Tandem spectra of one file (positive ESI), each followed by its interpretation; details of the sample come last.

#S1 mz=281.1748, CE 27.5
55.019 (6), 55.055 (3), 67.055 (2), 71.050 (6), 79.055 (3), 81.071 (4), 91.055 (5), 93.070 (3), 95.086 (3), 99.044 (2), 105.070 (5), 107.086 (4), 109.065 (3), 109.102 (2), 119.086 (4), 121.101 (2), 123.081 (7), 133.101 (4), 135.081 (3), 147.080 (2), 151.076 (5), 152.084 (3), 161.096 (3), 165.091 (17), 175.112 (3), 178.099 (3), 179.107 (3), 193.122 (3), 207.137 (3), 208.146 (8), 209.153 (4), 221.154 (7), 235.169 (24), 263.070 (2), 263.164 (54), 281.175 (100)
Peaks explained: 263.164 C16H23O3+, 235.169 C15H23O2+, 221.154 C14H21O2+, 165.091 C10H13O2+, 123.081 C8H11O+, 71.050 C4H7O+. C16H25O4+; most likely C16H24O4 as [M+H]+. No structure assigned. (p = 0.99).

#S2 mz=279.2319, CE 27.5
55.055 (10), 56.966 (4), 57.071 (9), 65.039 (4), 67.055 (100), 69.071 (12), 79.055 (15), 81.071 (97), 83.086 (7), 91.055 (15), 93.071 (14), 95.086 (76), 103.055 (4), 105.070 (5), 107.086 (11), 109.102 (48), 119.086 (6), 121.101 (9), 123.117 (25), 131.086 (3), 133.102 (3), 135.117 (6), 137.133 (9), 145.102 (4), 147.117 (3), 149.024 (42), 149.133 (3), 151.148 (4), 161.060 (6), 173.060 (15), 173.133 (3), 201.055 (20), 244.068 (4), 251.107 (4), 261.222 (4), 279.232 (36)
Assigned ions: 109.102 C8H13+, 95.086 C7H11+, 81.071 C6H9+, 67.055 C5H7+. The ion is C18H31O2+. (p = 1.00).

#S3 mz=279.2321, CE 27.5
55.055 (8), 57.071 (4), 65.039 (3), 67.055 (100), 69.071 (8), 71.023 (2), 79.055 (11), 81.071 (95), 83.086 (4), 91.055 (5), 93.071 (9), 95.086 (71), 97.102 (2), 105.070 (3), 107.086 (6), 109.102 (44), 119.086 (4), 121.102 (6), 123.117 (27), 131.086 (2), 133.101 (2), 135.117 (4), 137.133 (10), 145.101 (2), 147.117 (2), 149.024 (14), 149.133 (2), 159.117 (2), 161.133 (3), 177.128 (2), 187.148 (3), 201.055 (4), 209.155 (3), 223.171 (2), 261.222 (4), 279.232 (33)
Assigned ions: 81.071 C6H9+, 67.055 C5H7+. The ion is C18H31O2+. Likely class: Fatty Acyls. (p = 1.00).

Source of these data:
Source given for the study: Amorpha fruticosa
Instrument: Q Exactive
Project: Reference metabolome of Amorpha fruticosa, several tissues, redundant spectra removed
